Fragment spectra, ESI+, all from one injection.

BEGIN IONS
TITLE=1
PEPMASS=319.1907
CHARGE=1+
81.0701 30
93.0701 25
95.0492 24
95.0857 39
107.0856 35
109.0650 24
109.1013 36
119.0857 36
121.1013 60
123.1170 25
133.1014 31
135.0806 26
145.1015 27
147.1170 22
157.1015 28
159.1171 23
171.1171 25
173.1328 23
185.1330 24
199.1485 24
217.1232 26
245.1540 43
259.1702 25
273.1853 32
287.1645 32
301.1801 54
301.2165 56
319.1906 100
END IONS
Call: Composition C19H27O4+; not identified further. Eluted at 9.6 min.
Annotated peaks: m/z 81.0701 C6H9+; m/z 93.0701 C7H9+; m/z 95.0492 C6H7O+; m/z 95.0857 C7H11+; m/z 107.0856 C8H11+; m/z 109.0650 C7H9O+; m/z 109.1013 C8H13+; m/z 119.0857 C9H11+; m/z 123.1170 C9H15+; m/z 147.1170 C11H15+; m/z 157.1015 C12H13+; m/z 159.1171 C12H15+; m/z 171.1171 C13H15+; m/z 173.1328 C13H17+; m/z 185.1330 C14H17+; m/z 199.1485 C15H19+; m/z 217.1232 C14H17O2+; m/z 245.1540 C16H21O2+ (loss of C3H6O2); m/z 259.1702 C17H23O2+ (loss of C2H4O2); m/z 273.1853 C18H25O2+ (loss of CH2O2); m/z 287.1645 C18H23O3+ (loss of CH4O); m/z 301.1801 C19H25O3+ (loss of H2O); m/z 319.1906 C19H27O4+ precursor

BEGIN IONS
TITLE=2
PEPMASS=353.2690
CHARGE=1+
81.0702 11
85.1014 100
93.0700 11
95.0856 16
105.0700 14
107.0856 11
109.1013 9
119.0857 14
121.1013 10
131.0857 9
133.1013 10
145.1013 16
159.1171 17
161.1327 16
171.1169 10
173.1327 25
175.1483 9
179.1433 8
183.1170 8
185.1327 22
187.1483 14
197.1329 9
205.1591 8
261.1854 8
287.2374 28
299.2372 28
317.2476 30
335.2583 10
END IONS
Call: C21H37O4+; most likely C21H36O4 as [M+H]+. No structure assigned. Eluted at 9.6 min.
Annotated peaks: m/z 81.0702 C6H9+; m/z 85.1014 C6H13+; m/z 93.0700 C7H9+; m/z 95.0856 C7H11+; m/z 105.0700 C8H9+; m/z 107.0856 C8H11+; m/z 109.1013 C8H13+; m/z 119.0857 C9H11+; m/z 131.0857 C10H11+; m/z 159.1171 C12H15+; m/z 161.1327 C12H17+; m/z 171.1169 C13H15+; m/z 173.1327 C13H17+; m/z 175.1483 C13H19+; m/z 179.1433 C12H19O+; m/z 183.1170 C14H15+; m/z 185.1327 C14H17+; m/z 187.1483 C14H19+; m/z 205.1591 C14H21O+; m/z 287.2374 C20H31O+ (loss of CH6O3); m/z 299.2372 C21H31O+ (loss of 3 H2O); m/z 317.2476 C21H33O2+ (loss of 2 H2O); m/z 335.2583 C21H35O3+ (loss of H2O)

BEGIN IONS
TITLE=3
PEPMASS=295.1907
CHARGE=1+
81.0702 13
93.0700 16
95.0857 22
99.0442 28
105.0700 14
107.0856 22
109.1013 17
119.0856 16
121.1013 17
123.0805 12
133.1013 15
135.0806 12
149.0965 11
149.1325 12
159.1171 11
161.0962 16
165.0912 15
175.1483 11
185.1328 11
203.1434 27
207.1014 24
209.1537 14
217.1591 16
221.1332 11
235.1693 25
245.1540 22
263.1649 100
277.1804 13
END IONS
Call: C17H27O4+; most likely C17H26O4 as [M+H]+. No structure assigned. Eluted at 9.7 min.
Annotated peaks: m/z 81.0702 C6H9+; m/z 93.0700 C7H9+; m/z 95.0857 C7H11+; m/z 99.0442 C5H7O2+; m/z 105.0700 C8H9+; m/z 107.0856 C8H11+; m/z 109.1013 C8H13+; m/z 119.0856 C9H11+; m/z 123.0805 C8H11O+; m/z 149.0965 C10H13O+; m/z 149.1325 C11H17+; m/z 159.1171 C12H15+; m/z 161.0962 C11H13O+; m/z 165.0912 C10H13O2+; m/z 175.1483 C13H19+; m/z 185.1328 C14H17+; m/z 203.1434 C14H19O+ (loss of C3H8O3); m/z 207.1014 C12H15O3+ (loss of C5H12O); m/z 209.1537 C13H21O2+ (loss of C4H6O2); m/z 217.1591 C15H21O+ (loss of C2H6O3); m/z 235.1693 C15H23O2+ (loss of C2H4O2); m/z 245.1540 C16H21O2+ (loss of CH6O2); m/z 263.1649 C16H23O3+ (loss of CH4O); m/z 277.1804 C17H25O3+ (loss of H2O)

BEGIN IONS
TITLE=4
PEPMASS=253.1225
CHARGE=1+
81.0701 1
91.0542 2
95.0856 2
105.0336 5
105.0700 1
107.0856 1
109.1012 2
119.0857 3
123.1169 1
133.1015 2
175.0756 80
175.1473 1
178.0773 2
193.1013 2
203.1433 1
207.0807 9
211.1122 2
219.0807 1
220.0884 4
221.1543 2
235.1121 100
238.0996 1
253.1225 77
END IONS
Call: C17H17O2+; most likely C17H16O2 as [M+H]+. No structure assigned. Eluted at 9.7 min.
Annotated peaks: m/z 105.0336 C7H5O+; m/z 175.0756 C11H11O2+ (loss of C6H6); m/z 207.0807 C15H11O+ (loss of C2H6O); m/z 235.1121 C17H15O+ (loss of H2O); m/z 253.1225 C17H17O2+ precursor

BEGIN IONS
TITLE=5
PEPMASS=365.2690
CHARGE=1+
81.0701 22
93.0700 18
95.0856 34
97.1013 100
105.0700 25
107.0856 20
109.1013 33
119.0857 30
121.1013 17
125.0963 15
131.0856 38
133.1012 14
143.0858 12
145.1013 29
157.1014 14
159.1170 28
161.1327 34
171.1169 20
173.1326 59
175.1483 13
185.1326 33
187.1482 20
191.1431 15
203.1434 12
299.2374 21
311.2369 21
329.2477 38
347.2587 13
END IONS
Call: C22H37O4+; most likely C22H36O4 as [M+H]+. No structure assigned. Eluted at 9.7 min.
Annotated peaks: m/z 81.0701 C6H9+; m/z 93.0700 C7H9+; m/z 95.0856 C7H11+; m/z 97.1013 C7H13+; m/z 105.0700 C8H9+; m/z 107.0856 C8H11+; m/z 109.1013 C8H13+; m/z 119.0857 C9H11+; m/z 125.0963 C8H13O+; m/z 131.0856 C10H11+; m/z 143.0858 C11H11+; m/z 157.1014 C12H13+; m/z 159.1170 C12H15+; m/z 161.1327 C12H17+; m/z 171.1169 C13H15+; m/z 173.1326 C13H17+; m/z 175.1483 C13H19+; m/z 185.1326 C14H17+; m/z 187.1482 C14H19+; m/z 191.1431 C13H19O+; m/z 203.1434 C14H19O+; m/z 299.2374 C21H31O+ (loss of CH6O3); m/z 311.2369 C22H31O+ (loss of 3 H2O); m/z 329.2477 C22H33O2+ (loss of 2 H2O); m/z 347.2587 C22H35O3+ (loss of H2O)

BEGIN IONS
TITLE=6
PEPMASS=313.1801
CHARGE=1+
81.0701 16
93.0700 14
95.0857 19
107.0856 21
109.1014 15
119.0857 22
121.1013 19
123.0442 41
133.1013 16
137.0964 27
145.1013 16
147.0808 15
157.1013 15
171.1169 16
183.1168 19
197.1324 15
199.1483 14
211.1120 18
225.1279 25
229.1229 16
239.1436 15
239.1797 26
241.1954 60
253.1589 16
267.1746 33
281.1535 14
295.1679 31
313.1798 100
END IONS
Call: Composition C20H25O3+; not identified further. Eluted at 9.8 min.
Annotated peaks: m/z 81.0701 C6H9+; m/z 93.0700 C7H9+; m/z 95.0857 C7H11+; m/z 107.0856 C8H11+; m/z 109.1014 C8H13+; m/z 119.0857 C9H11+; m/z 123.0442 C7H7O2+; m/z 137.0964 C9H13O+; m/z 147.0808 C10H11O+; m/z 157.1013 C12H13+; m/z 171.1169 C13H15+; m/z 183.1168 C14H15+; m/z 197.1324 C15H17+; m/z 199.1483 C15H19+; m/z 211.1120 C15H15O+; m/z 225.1279 C16H17O+ (loss of C4H8O2); m/z 229.1229 C15H17O2+ (loss of C5H8O); m/z 239.1436 C17H19O+ (loss of C3H6O2); m/z 239.1797 C18H23+ (loss of C2H2O3); m/z 241.1954 C18H25+ (loss of C2O3); m/z 253.1589 C18H21O+ (loss of C2H4O2); m/z 267.1746 C19H23O+ (loss of CH2O2); m/z 281.1535 C19H21O2+ (loss of CH4O); m/z 313.1798 C20H25O3+ precursor

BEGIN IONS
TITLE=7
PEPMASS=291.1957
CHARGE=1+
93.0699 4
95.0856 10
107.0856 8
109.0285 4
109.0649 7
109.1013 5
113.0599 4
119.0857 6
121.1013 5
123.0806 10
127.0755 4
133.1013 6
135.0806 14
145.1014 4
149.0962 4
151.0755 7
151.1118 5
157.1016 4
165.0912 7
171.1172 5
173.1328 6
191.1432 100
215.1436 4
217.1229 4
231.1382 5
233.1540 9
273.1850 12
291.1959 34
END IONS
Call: Composition C18H27O3+; not identified further. Eluted at 9.8 min.
Annotated peaks: m/z 95.0856 C7H11+; m/z 107.0856 C8H11+; m/z 109.0285 C6H5O2+; m/z 109.0649 C7H9O+; m/z 109.1013 C8H13+; m/z 119.0857 C9H11+; m/z 123.0806 C8H11O+; m/z 151.0755 C9H11O2+; m/z 151.1118 C10H15O+; m/z 157.1016 C12H13+; m/z 165.0912 C10H13O2+; m/z 171.1172 C13H15+; m/z 173.1328 C13H17+; m/z 191.1432 C13H19O+; m/z 215.1436 C15H19O+ (loss of C3H8O2); m/z 217.1229 C14H17O2+ (loss of C4H10O); m/z 231.1382 C15H19O2+ (loss of C3H8O); m/z 233.1540 C15H21O2+ (loss of C3H6O); m/z 273.1850 C18H25O2+ (loss of H2O); m/z 291.1959 C18H27O3+ precursor

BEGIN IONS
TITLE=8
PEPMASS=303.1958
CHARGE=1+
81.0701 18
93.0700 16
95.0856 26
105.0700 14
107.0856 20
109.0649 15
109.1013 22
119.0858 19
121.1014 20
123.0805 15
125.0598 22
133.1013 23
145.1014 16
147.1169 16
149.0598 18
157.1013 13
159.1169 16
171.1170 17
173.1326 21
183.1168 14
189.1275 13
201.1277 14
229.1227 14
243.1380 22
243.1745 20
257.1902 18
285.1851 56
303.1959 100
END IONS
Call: Composition C19H27O3+; not identified further. Eluted at 9.8 min.
Annotated peaks: m/z 81.0701 C6H9+; m/z 93.0700 C7H9+; m/z 95.0856 C7H11+; m/z 105.0700 C8H9+; m/z 107.0856 C8H11+; m/z 109.0649 C7H9O+; m/z 109.1013 C8H13+; m/z 119.0858 C9H11+; m/z 123.0805 C8H11O+; m/z 125.0598 C7H9O2+; m/z 147.1169 C11H15+; m/z 149.0598 C9H9O2+; m/z 157.1013 C12H13+; m/z 159.1169 C12H15+; m/z 171.1170 C13H15+; m/z 173.1326 C13H17+; m/z 183.1168 C14H15+; m/z 189.1275 C13H17O+; m/z 201.1277 C14H17O+; m/z 229.1227 C15H17O2+ (loss of C4H10O); m/z 243.1380 C16H19O2+ (loss of C3H8O); m/z 243.1745 C17H23O+ (loss of C2H4O2); m/z 257.1902 C18H25O+ (loss of CH2O2); m/z 285.1851 C19H25O2+ (loss of H2O); m/z 303.1959 C19H27O3+ precursor

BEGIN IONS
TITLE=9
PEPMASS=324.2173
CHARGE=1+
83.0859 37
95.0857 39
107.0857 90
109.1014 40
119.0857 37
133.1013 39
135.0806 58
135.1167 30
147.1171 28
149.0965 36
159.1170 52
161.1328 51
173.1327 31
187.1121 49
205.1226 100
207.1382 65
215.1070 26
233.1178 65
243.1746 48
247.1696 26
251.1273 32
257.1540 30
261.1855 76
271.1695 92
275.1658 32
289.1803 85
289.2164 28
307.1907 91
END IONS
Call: C18H30NO4+; most likely C18H26O4 as [M+NH4]+. No structure assigned. Eluted at 9.8 min.
Annotated peaks: m/z 83.0859 C6H11+; m/z 95.0857 C7H11+; m/z 107.0857 C8H11+; m/z 109.1014 C8H13+; m/z 119.0857 C9H11+; m/z 135.1167 C10H15+; m/z 147.1171 C11H15+; m/z 149.0965 C10H13O+; m/z 159.1170 C12H15+; m/z 161.1328 C12H17+; m/z 173.1327 C13H17+; m/z 205.1226 C13H17O2+; m/z 207.1382 C13H19O2+; m/z 243.1746 C17H23O+ (loss of CH7NO3); m/z 247.1696 C16H23O2+ (loss of C2H7NO2); m/z 251.1273 C14H19O4+ (loss of C4H11N); m/z 257.1540 C17H21O2+ (loss of CH9NO2); m/z 261.1855 C17H25O2+ (loss of CH5NO2); m/z 271.1695 C18H23O2+ (loss of 2 H2O + NH3); m/z 289.1803 C18H25O3+ (loss of H2O + NH3); m/z 307.1907 C18H27O4+ (loss of NH3)

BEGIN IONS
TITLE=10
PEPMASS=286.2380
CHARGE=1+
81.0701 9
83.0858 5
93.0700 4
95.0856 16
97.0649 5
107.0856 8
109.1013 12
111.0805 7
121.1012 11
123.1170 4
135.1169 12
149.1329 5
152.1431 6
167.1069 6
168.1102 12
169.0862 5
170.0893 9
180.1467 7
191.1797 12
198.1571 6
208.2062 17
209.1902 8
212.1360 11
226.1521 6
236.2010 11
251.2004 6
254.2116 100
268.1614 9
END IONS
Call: Composition C16H32NO3+; not identified further. Eluted at 9.8 min.
Annotated peaks: m/z 81.0701 C6H9+; m/z 83.0858 C6H11+; m/z 93.0700 C7H9+; m/z 95.0856 C7H11+; m/z 97.0649 C6H9O+; m/z 107.0856 C8H11+; m/z 109.1013 C8H13+; m/z 111.0805 C7H11O+; m/z 123.1170 C9H15+; m/z 135.1169 C10H15+; m/z 149.1329 C11H17+; m/z 152.1431 C10H18N+; m/z 191.1797 C14H23+ (loss of C2H9NO3); m/z 208.2062 C14H26N+ (loss of C2H6O3); m/z 209.1902 C14H25O+ (loss of C2H7NO2); m/z 236.2010 C15H26NO+ (loss of CH6O2); m/z 251.2004 C16H27O2+ (loss of H2O + NH3); m/z 254.2116 C15H28NO2+ (loss of CH4O)

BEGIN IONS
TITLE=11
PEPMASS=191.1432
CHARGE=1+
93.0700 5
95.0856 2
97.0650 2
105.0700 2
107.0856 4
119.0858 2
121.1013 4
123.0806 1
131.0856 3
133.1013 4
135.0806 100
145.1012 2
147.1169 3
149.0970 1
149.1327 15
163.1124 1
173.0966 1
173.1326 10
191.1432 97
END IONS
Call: Composition C13H19O+; not identified further. Co-elutes with scan 7, which gives this ion as a fragment: possibly formed in the source. Eluted at 9.9 min.
Annotated peaks: m/z 93.0700 C7H9+ (loss of C6H10O); m/z 149.1327 C11H17+ (loss of C2H2O); m/z 173.1326 C13H17+ (loss of H2O); m/z 191.1432 C13H19O+ precursor

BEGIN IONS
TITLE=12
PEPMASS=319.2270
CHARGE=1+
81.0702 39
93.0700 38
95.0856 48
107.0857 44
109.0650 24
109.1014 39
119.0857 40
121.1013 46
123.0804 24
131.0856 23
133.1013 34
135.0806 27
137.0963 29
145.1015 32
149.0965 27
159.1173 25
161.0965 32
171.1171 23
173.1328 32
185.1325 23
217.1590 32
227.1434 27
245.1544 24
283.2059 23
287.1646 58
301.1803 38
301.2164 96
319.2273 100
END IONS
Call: Composition C20H31O3+; not identified further. Eluted at 9.9 min.
Annotated peaks: m/z 81.0702 C6H9+; m/z 93.0700 C7H9+; m/z 95.0856 C7H11+; m/z 107.0857 C8H11+; m/z 109.0650 C7H9O+; m/z 109.1014 C8H13+; m/z 119.0857 C9H11+; m/z 123.0804 C8H11O+; m/z 131.0856 C10H11+; m/z 137.0963 C9H13O+; m/z 149.0965 C10H13O+; m/z 159.1173 C12H15+; m/z 161.0965 C11H13O+; m/z 171.1171 C13H15+; m/z 173.1328 C13H17+; m/z 185.1325 C14H17+; m/z 217.1590 C15H21O+; m/z 245.1544 C16H21O2+ (loss of C4H10O); m/z 283.2059 C20H27O+ (loss of 2 H2O); m/z 301.2164 C20H29O2+ (loss of H2O); m/z 319.2273 C20H31O3+ precursor

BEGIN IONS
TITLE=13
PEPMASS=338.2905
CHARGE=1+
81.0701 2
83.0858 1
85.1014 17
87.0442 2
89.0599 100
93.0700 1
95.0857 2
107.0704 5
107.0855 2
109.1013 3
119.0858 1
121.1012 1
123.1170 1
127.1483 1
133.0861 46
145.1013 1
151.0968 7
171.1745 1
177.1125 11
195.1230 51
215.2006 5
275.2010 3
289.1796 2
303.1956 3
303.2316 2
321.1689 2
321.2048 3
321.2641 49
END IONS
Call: C17H40NO5+; most likely C17H36O5 as [M+NH4]+. No structure assigned. Class: Organooxygen compounds. Eluted at 9.9 min.
Possible structures for C17H36O5 [M+NH4]+ (probability): 0.34 2-[2-[2-(2-nonoxyethoxy)ethoxy]ethoxy]ethanol, CCCCCCCCCOCCOCCOCCOCCO; 0.06 2-[2-[2-[2-(7-methyloctoxy)ethoxy]ethoxy]ethoxy]ethanol, CC(C)CCCCCCOCCOCCOCCOCCO; 0.60 not listed
Annotated peaks: m/z 85.1014 C6H13+; m/z 107.0704 C4H11O3+; m/z 151.0968 C6H15O4+; m/z 195.1230 C8H19O5+; m/z 321.2641 C17H37O5+ (loss of NH3)

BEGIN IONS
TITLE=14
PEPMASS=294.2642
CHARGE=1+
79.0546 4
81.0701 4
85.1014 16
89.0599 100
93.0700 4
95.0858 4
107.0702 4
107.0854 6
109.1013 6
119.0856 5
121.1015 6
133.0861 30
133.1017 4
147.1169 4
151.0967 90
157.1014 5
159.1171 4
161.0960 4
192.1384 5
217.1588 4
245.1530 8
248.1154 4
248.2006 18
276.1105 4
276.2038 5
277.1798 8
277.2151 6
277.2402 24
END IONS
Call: C15H36NO4+; most likely C15H32O4 as [M+NH4]+. No structure assigned. Class: Organooxygen compounds. Eluted at 9.9 min.
Possible structures for C15H32O4 [M+NH4]+ (probability): 0.45 2-[2-(2-nonoxyethoxy)ethoxy]ethanol, CCCCCCCCCOCCOCCOCCO; 0.04 2-[2-[2-(7-methyloctoxy)ethoxy]ethoxy]ethanol, CC(C)CCCCCCOCCOCCOCCO; 0.51 not listed
Annotated peaks: m/z 81.0701 C6H9+; m/z 85.1014 C6H13+; m/z 93.0700 C7H9+; m/z 95.0858 C7H11+; m/z 107.0702 C4H11O3+; m/z 107.0854 C8H11+; m/z 109.1013 C8H13+; m/z 119.0856 C9H11+; m/z 147.1169 C11H15+; m/z 151.0967 C6H15O4+

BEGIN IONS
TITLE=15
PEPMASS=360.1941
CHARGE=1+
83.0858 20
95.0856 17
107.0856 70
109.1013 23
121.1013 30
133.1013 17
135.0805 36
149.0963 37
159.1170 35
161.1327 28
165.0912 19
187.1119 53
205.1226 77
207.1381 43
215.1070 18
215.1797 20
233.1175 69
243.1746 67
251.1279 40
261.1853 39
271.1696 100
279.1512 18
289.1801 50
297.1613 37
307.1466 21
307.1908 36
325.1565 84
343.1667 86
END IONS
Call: Composition C18H31ClNO4+; not identified further. Eluted at 9.9 min.
Annotated peaks: m/z 83.0858 C6H11+; m/z 95.0856 C7H11+; m/z 107.0856 C8H11+; m/z 109.1013 C8H13+; m/z 149.0963 C10H13O+; m/z 159.1170 C12H15+; m/z 161.1327 C12H17+; m/z 165.0912 C10H13O2+; m/z 187.1119 C13H15O+; m/z 207.1381 C13H19O2+; m/z 215.1797 C16H23+; m/z 243.1746 C17H23O+; m/z 261.1853 C17H25O2+ (loss of CH6ClNO2); m/z 279.1512 C17H24ClO+ (loss of CH7NO3); m/z 297.1613 C17H26ClO2+ (loss of CH5NO2); m/z 307.1466 C18H24ClO2+ (loss of 2 H2O + NH3); m/z 325.1565 C18H26ClO3+ (loss of H2O + NH3); m/z 343.1667 C18H28ClO4+ (loss of NH3)

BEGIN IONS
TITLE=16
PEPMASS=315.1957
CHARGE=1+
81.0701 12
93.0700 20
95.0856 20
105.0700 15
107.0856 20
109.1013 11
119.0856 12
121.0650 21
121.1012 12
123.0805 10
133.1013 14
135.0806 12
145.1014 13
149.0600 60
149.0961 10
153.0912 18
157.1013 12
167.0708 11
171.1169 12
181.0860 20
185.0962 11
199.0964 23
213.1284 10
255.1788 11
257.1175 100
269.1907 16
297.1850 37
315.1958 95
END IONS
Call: Composition C20H27O3+; not identified further. Eluted at 9.9 min.
Annotated peaks: m/z 81.0701 C6H9+; m/z 93.0700 C7H9+; m/z 95.0856 C7H11+; m/z 105.0700 C8H9+; m/z 107.0856 C8H11+; m/z 109.1013 C8H13+; m/z 119.0856 C9H11+; m/z 121.0650 C8H9O+; m/z 123.0805 C8H11O+; m/z 149.0600 C9H9O2+; m/z 149.0961 C10H13O+; m/z 153.0912 C9H13O2+; m/z 157.1013 C12H13+; m/z 167.0708 C9H11O3+; m/z 171.1169 C13H15+; m/z 181.0860 C10H13O3+; m/z 185.0962 C13H13O+; m/z 213.1284 C15H17O+; m/z 257.1175 C16H17O3+ (loss of C4H10); m/z 269.1907 C19H25O+ (loss of CH2O2); m/z 297.1850 C20H25O2+ (loss of H2O); m/z 315.1958 C20H27O3+ precursor

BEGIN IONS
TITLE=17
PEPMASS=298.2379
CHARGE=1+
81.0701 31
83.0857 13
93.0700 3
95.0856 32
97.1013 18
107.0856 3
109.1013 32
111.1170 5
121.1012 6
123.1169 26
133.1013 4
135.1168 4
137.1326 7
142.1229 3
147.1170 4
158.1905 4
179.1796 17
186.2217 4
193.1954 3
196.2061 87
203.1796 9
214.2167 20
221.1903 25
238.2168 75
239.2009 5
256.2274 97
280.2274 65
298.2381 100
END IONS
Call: Composition C17H32NO3+; not identified further. Eluted at 9.9 min.
Annotated peaks: m/z 81.0701 C6H9+; m/z 83.0857 C6H11+; m/z 95.0856 C7H11+; m/z 97.1013 C7H13+; m/z 109.1013 C8H13+; m/z 111.1170 C8H15+; m/z 123.1169 C9H15+; m/z 137.1326 C10H17+; m/z 147.1170 C11H15+; m/z 179.1796 C13H23+; m/z 196.2061 C13H26N+; m/z 203.1796 C15H23+ (loss of C2H9NO3); m/z 214.2167 C13H28NO+ (loss of C4H4O2); m/z 221.1903 C15H25O+ (loss of C2H7NO2); m/z 238.2168 C15H28NO+ (loss of C2H4O2); m/z 239.2009 C15H27O2+ (loss of C2H5NO); m/z 256.2274 C15H30NO2+ (loss of C2H2O); m/z 280.2274 C17H30NO2+ (loss of H2O); m/z 298.2381 C17H32NO3+ precursor

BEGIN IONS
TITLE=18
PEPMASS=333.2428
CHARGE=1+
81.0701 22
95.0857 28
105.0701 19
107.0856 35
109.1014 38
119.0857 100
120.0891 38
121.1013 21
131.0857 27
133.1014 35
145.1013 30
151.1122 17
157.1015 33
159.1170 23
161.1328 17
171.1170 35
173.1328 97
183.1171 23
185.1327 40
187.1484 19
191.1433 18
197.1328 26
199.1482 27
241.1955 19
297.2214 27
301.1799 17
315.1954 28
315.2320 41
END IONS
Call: Composition C21H33O3+; not identified further. Eluted at 10.0 min.
Annotated peaks: m/z 81.0701 C6H9+; m/z 95.0857 C7H11+; m/z 105.0701 C8H9+; m/z 107.0856 C8H11+; m/z 109.1014 C8H13+; m/z 119.0857 C9H11+; m/z 131.0857 C10H11+; m/z 151.1122 C10H15O+; m/z 157.1015 C12H13+; m/z 159.1170 C12H15+; m/z 161.1328 C12H17+; m/z 171.1170 C13H15+; m/z 173.1328 C13H17+; m/z 183.1171 C14H15+; m/z 185.1327 C14H17+; m/z 187.1484 C14H19+; m/z 191.1433 C13H19O+; m/z 199.1482 C15H19+; m/z 241.1955 C18H25+ (loss of C3H8O3); m/z 297.2214 C21H29O+ (loss of 2 H2O); m/z 315.2320 C21H31O2+ (loss of H2O)

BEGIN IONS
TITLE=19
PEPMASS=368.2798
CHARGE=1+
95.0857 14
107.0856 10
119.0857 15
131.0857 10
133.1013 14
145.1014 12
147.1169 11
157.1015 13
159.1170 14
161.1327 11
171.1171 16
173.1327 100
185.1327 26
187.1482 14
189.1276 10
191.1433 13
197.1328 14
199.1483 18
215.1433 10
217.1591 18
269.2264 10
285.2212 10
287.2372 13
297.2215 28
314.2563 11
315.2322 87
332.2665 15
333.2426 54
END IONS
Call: C21H38NO4+; most likely C21H34O4 as [M+NH4]+. No structure assigned. Eluted at 10.0 min.
Annotated peaks: m/z 95.0857 C7H11+; m/z 107.0856 C8H11+; m/z 119.0857 C9H11+; m/z 131.0857 C10H11+; m/z 147.1169 C11H15+; m/z 157.1015 C12H13+; m/z 159.1170 C12H15+; m/z 161.1327 C12H17+; m/z 171.1171 C13H15+; m/z 173.1327 C13H17+; m/z 185.1327 C14H17+; m/z 187.1482 C14H19+; m/z 189.1276 C13H17O+; m/z 191.1433 C13H19O+; m/z 197.1328 C15H17+; m/z 199.1483 C15H19+; m/z 269.2264 C20H29+ (loss of CH9NO4); m/z 285.2212 C20H29O+ (loss of CH9NO3); m/z 287.2372 C20H31O+ (loss of CH7NO3); m/z 297.2215 C21H29O+ (loss of H9NO3); m/z 315.2322 C21H31O2+ (loss of 2 H2O + NH3); m/z 333.2426 C21H33O3+ (loss of H2O + NH3)

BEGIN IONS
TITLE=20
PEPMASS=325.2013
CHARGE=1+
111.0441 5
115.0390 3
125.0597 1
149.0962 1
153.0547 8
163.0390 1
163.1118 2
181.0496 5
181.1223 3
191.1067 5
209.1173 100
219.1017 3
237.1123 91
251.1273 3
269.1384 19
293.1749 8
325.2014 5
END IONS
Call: Ion formula probably C18H29O5+. Eluted at 10.0 min.
Annotated peaks: m/z 111.0441 C6H7O2+; m/z 153.0547 C8H9O3+; m/z 181.0496 C9H9O4+; m/z 191.1067 C12H15O2+; m/z 209.1173 C12H17O3+; m/z 237.1123 C13H17O4+ (loss of C5H12O); m/z 269.1384 C14H21O5+ (loss of C4H8); m/z 293.1749 C17H25O4+ (loss of CH4O); m/z 325.2014 C18H29O5+ precursor

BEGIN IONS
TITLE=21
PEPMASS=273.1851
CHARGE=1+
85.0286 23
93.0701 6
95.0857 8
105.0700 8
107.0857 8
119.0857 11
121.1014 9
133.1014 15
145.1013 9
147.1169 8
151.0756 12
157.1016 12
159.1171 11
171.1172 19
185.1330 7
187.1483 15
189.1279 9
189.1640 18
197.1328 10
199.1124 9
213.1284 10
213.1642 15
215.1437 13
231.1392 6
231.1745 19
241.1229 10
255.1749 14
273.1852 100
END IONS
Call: Composition C18H25O2+; not identified further. Eluted at 10.0 min.
Annotated peaks: m/z 85.0286 C4H5O2+; m/z 93.0701 C7H9+; m/z 95.0857 C7H11+; m/z 105.0700 C8H9+; m/z 107.0857 C8H11+; m/z 119.0857 C9H11+; m/z 147.1169 C11H15+; m/z 151.0756 C9H11O2+; m/z 157.1016 C12H13+; m/z 159.1171 C12H15+; m/z 171.1172 C13H15+; m/z 185.1330 C14H17+ (loss of C4H8O2); m/z 187.1483 C14H19+ (loss of C4H6O2); m/z 189.1279 C13H17O+ (loss of C5H8O); m/z 189.1640 C14H21+ (loss of C4H4O2); m/z 197.1328 C15H17+ (loss of C3H8O2); m/z 199.1124 C14H15O+ (loss of C4H10O); m/z 213.1284 C15H17O+ (loss of C3H8O); m/z 213.1642 C16H21+ (loss of C2H4O2); m/z 215.1437 C15H19O+ (loss of C3H6O); m/z 231.1392 C15H19O2+ (loss of C3H6); m/z 231.1745 C16H23O+ (loss of C2H2O); m/z 255.1749 C18H23O+ (loss of H2O); m/z 273.1852 C18H25O2+ precursor

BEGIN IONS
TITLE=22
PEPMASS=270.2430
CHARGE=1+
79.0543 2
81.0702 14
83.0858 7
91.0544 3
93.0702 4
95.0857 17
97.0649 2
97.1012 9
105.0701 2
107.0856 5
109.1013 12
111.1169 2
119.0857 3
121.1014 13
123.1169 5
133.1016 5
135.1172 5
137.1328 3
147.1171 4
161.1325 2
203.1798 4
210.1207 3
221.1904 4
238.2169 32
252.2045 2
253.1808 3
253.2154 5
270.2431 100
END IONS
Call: C16H32NO2+; most likely C16H31NO2 as [M+H]+. No structure assigned. Eluted at 10.0 min.
Possible structures for C16H31NO2 [M+H]+ (probability): 0.11 COC(=O)CCCCCCCC=CCCCCCN (in silico); 0.89 not listed
Annotated peaks: m/z 79.0543 C6H7+; m/z 81.0702 C6H9+; m/z 83.0858 C6H11+; m/z 91.0544 C7H7+; m/z 93.0702 C7H9+; m/z 95.0857 C7H11+; m/z 97.0649 C6H9O+; m/z 97.1012 C7H13+; m/z 105.0701 C8H9+; m/z 107.0856 C8H11+; m/z 109.1013 C8H13+; m/z 111.1169 C8H15+; m/z 119.0857 C9H11+; m/z 123.1169 C9H15+; m/z 135.1172 C10H15+; m/z 137.1328 C10H17+; m/z 147.1171 C11H15+; m/z 203.1798 C15H23+ (loss of CH9NO2); m/z 221.1904 C15H25O+ (loss of CH7NO); m/z 238.2169 C15H28NO+ (loss of CH4O); m/z 270.2431 C16H32NO2+ precursor

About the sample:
Source given for the study: Ocean Environmental Samples
Acquired on: Q Exactive
Run details: method: Q Exactive
Title: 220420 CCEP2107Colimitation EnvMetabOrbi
Tags: Ocean
